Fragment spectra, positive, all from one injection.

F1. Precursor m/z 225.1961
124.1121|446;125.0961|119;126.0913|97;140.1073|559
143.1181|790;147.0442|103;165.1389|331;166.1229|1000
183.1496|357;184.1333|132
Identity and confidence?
C13H25N2O+; most likely C13H24N2O as [M+H]+. No structure assigned. (p = 0.86). It comes off at 1350 s.
Structure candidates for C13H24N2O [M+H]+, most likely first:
- Dicyclohexylurea, O=C(NC1CCCCC1)NC1CCCCC1 (38%)
- none of these (62%)
Peak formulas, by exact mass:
- 124.1121 = C8H14N+
- 125.0961 = C8H13O+
- 126.0913 = C7H12NO+ loss of C6H13N
- 143.1181 = C7H15N2O+ loss of C6H10
- 165.1389 = C10H17N2+ loss of C3H8O
- 166.1229 = C10H16NO+ loss of C3H9N
- 183.1496 = C10H19N2O+ loss of C3H6

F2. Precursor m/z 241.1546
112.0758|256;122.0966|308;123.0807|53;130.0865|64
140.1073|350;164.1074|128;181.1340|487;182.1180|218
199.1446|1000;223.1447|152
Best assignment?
Composition C12H21N2O3+; not identified further. (p = 0.99). It comes off at 1321 s.
Peak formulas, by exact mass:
- 112.0758 = C6H10NO+
- 122.0966 = C8H12N+
- 123.0807 = C8H11O+
- 130.0865 = C6H12NO2+
- 164.1074 = C10H14NO+ loss of C2H7NO2
- 199.1446 = C10H19N2O2+ loss of C2H2O
- 223.1447 = C12H19N2O2+ loss of H2O

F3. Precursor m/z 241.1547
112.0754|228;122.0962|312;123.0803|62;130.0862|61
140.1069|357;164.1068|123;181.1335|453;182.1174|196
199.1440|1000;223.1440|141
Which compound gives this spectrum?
Composition C12H21N2O3+; not identified further. (p = 0.99). It comes off at 1326 s.
Peak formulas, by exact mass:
- 112.0754 = C6H10NO+
- 122.0962 = C8H12N+
- 123.0803 = C8H11O+
- 130.0862 = C6H12NO2+
- 164.1068 = C10H14NO+ loss of C2H7NO2
- 199.1440 = C10H19N2O2+ loss of C2H2O
- 223.1440 = C12H19N2O2+ loss of H2O

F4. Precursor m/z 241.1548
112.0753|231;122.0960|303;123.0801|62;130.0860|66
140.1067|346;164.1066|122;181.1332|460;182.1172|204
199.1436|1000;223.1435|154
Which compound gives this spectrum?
Composition C12H21N2O3+; not identified further. (p = 0.99). It comes off at 1357 s.
Peak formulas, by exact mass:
- 112.0753 = C6H10NO+
- 122.0960 = C8H12N+
- 123.0801 = C8H11O+
- 130.0860 = C6H12NO2+
- 164.1066 = C10H14NO+ loss of C2H7NO2
- 199.1436 = C10H19N2O2+ loss of C2H2O
- 223.1435 = C12H19N2O2+ loss of H2O

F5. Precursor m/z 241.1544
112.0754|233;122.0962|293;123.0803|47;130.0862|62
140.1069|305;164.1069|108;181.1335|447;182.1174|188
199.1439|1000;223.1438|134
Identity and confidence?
Composition C12H21N2O3+; not identified further. (p = 0.99). It comes off at 1342 s.
Peak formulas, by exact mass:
- 112.0754 = C6H10NO+
- 122.0962 = C8H12N+
- 123.0803 = C8H11O+
- 130.0862 = C6H12NO2+
- 164.1069 = C10H14NO+ loss of C2H7NO2
- 199.1439 = C10H19N2O2+ loss of C2H2O
- 223.1438 = C12H19N2O2+ loss of H2O

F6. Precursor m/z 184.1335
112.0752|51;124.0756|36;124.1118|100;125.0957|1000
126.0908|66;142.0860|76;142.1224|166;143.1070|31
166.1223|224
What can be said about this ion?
Composition C10H18NO2+; not identified further. (p = 0.99). It comes off at 1324 s.
Peak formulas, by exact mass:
- 112.0752 = C6H10NO+ loss of C4H8O
- 124.1118 = C8H14N+ loss of C2H4O2
- 125.0957 = C8H13O+ loss of C2H5NO
- 126.0908 = C7H12NO+ loss of C3H6O
- 142.0860 = C7H12NO2+ loss of C3H6
- 142.1224 = C8H16NO+ loss of C2H2O
- 166.1223 = C10H16NO+ loss of H2O

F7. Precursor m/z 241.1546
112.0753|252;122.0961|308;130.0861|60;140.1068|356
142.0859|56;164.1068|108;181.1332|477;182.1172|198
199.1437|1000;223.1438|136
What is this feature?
Composition C12H21N2O3+; not identified further. (p = 0.99). It comes off at 1355 s.
Peak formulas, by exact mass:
- 112.0753 = C6H10NO+
- 122.0961 = C8H12N+
- 130.0861 = C6H12NO2+
- 142.0859 = C7H12NO2+ loss of C5H9NO
- 164.1068 = C10H14NO+ loss of C2H7NO2
- 199.1437 = C10H19N2O2+ loss of C2H2O
- 223.1438 = C12H19N2O2+ loss of H2O

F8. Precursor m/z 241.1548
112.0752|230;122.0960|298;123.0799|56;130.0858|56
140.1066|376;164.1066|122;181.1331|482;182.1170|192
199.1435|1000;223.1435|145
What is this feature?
Composition C12H21N2O3+; not identified further. (p = 0.99). It comes off at 1356 s.
Peak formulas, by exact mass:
- 112.0752 = C6H10NO+
- 122.0960 = C8H12N+
- 123.0799 = C8H11O+
- 130.0858 = C6H12NO2+
- 164.1066 = C10H14NO+ loss of C2H7NO2
- 199.1435 = C10H19N2O2+ loss of C2H2O
- 223.1435 = C12H19N2O2+ loss of H2O

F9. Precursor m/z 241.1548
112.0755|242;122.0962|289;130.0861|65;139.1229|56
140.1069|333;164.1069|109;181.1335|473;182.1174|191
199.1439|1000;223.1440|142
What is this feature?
Composition C12H21N2O3+; not identified further. (p = 0.99). It comes off at 1328 s.
Peak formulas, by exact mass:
- 112.0755 = C6H10NO+
- 122.0962 = C8H12N+
- 130.0861 = C6H12NO2+
- 164.1069 = C10H14NO+ loss of C2H7NO2
- 199.1439 = C10H19N2O2+ loss of C2H2O
- 223.1440 = C12H19N2O2+ loss of H2O

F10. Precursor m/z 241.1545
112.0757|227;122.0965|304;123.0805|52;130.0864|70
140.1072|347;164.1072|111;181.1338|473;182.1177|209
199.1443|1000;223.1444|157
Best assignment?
Composition C12H21N2O3+; not identified further. (p = 0.99). It comes off at 1335 s.
Peak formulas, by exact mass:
- 112.0757 = C6H10NO+
- 122.0965 = C8H12N+
- 123.0805 = C8H11O+
- 130.0864 = C6H12NO2+
- 164.1072 = C10H14NO+ loss of C2H7NO2
- 199.1443 = C10H19N2O2+ loss of C2H2O
- 223.1444 = C12H19N2O2+ loss of H2O

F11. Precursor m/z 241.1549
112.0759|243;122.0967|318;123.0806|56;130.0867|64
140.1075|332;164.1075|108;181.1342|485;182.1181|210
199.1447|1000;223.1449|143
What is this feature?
Composition C12H21N2O3+; not identified further. (p = 0.99). It comes off at 1334 s.
Peak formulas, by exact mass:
- 112.0759 = C6H10NO+
- 122.0967 = C8H12N+
- 123.0806 = C8H11O+
- 130.0867 = C6H12NO2+
- 164.1075 = C10H14NO+ loss of C2H7NO2
- 199.1447 = C10H19N2O2+ loss of C2H2O
- 223.1449 = C12H19N2O2+ loss of H2O

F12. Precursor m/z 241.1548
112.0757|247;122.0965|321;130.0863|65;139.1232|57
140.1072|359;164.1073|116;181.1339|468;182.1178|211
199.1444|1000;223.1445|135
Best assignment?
Composition C12H21N2O3+; not identified further. (p = 0.99). It comes off at 1348 s.
Peak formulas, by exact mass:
- 112.0757 = C6H10NO+
- 122.0965 = C8H12N+
- 130.0863 = C6H12NO2+
- 164.1073 = C10H14NO+ loss of C2H7NO2
- 199.1444 = C10H19N2O2+ loss of C2H2O
- 223.1445 = C12H19N2O2+ loss of H2O

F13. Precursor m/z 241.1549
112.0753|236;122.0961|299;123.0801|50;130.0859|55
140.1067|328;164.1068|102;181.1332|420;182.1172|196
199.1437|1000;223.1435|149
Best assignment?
Composition C12H21N2O3+; not identified further. (p = 0.99). It comes off at 1350 s.
Peak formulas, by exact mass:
- 112.0753 = C6H10NO+
- 122.0961 = C8H12N+
- 123.0801 = C8H11O+
- 130.0859 = C6H12NO2+
- 164.1068 = C10H14NO+ loss of C2H7NO2
- 199.1437 = C10H19N2O2+ loss of C2H2O
- 223.1435 = C12H19N2O2+ loss of H2O

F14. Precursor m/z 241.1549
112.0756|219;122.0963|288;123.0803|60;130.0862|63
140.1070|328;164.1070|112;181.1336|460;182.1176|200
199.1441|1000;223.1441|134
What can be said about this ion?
Composition C12H21N2O3+; not identified further. (p = 0.99). It comes off at 1342 s.
Peak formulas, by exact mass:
- 112.0756 = C6H10NO+
- 122.0963 = C8H12N+
- 123.0803 = C8H11O+
- 130.0862 = C6H12NO2+
- 164.1070 = C10H14NO+ loss of C2H7NO2
- 199.1441 = C10H19N2O2+ loss of C2H2O
- 223.1441 = C12H19N2O2+ loss of H2O

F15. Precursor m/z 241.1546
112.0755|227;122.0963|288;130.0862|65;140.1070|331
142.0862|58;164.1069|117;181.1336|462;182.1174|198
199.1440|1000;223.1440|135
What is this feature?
Composition C12H21N2O3+; not identified further. (p = 0.99). It comes off at 1366 s.
Peak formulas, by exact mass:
- 112.0755 = C6H10NO+
- 122.0963 = C8H12N+
- 130.0862 = C6H12NO2+
- 142.0862 = C7H12NO2+ loss of C5H9NO
- 164.1069 = C10H14NO+ loss of C2H7NO2
- 199.1440 = C10H19N2O2+ loss of C2H2O
- 223.1440 = C12H19N2O2+ loss of H2O

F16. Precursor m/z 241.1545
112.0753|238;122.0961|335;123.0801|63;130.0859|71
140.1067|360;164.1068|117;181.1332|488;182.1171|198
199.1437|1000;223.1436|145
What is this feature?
C12H21N2O3+; most likely C12H20N2O3 as [M+H]+. No structure assigned. (p = 0.84). It comes off at 1362 s.
Peak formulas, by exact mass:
- 112.0753 = C6H10NO+
- 122.0961 = C8H12N+
- 123.0801 = C8H11O+
- 130.0859 = C6H12NO2+
- 164.1068 = C10H14NO+ loss of C2H7NO2
- 199.1437 = C10H19N2O2+ loss of C2H2O
- 223.1436 = C12H19N2O2+ loss of H2O

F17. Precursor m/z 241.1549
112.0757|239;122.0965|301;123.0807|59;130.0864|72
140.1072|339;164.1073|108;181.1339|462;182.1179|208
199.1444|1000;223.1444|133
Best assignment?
Composition C12H21N2O3+; not identified further. (p = 0.99). It comes off at 1341 s.
Peak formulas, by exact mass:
- 112.0757 = C6H10NO+
- 122.0965 = C8H12N+
- 123.0807 = C8H11O+
- 130.0864 = C6H12NO2+
- 164.1073 = C10H14NO+ loss of C2H7NO2
- 199.1444 = C10H19N2O2+ loss of C2H2O
- 223.1444 = C12H19N2O2+ loss of H2O

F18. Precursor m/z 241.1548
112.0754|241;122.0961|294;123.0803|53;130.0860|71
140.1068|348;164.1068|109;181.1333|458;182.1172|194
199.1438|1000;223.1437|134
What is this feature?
Composition C12H21N2O3+; not identified further. (p = 0.99). It comes off at 1327 s.
Peak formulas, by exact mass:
- 112.0754 = C6H10NO+
- 122.0961 = C8H12N+
- 123.0803 = C8H11O+
- 130.0860 = C6H12NO2+
- 164.1068 = C10H14NO+ loss of C2H7NO2
- 199.1438 = C10H19N2O2+ loss of C2H2O
- 223.1437 = C12H19N2O2+ loss of H2O

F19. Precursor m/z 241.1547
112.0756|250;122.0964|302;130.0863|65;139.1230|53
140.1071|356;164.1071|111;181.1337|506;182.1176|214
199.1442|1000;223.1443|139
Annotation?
Composition C12H21N2O3+; not identified further. (p = 0.99). It comes off at 1349 s.
Peak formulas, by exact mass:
- 112.0756 = C6H10NO+
- 122.0964 = C8H12N+
- 130.0863 = C6H12NO2+
- 164.1071 = C10H14NO+ loss of C2H7NO2
- 199.1442 = C10H19N2O2+ loss of C2H2O
- 223.1443 = C12H19N2O2+ loss of H2O

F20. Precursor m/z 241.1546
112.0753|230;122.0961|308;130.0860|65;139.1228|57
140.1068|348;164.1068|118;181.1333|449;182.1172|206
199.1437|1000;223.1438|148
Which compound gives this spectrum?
Composition C12H21N2O3+; not identified further. (p = 0.99). It comes off at 1333 s.
Peak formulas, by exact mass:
- 112.0753 = C6H10NO+
- 122.0961 = C8H12N+
- 130.0860 = C6H12NO2+
- 164.1068 = C10H14NO+ loss of C2H7NO2
- 199.1437 = C10H19N2O2+ loss of C2H2O
- 223.1438 = C12H19N2O2+ loss of H2O

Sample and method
Organism: Actinomycetes
Extract: ethyl acetate
Project: T ISH SEVEN STRAIN MODELLING
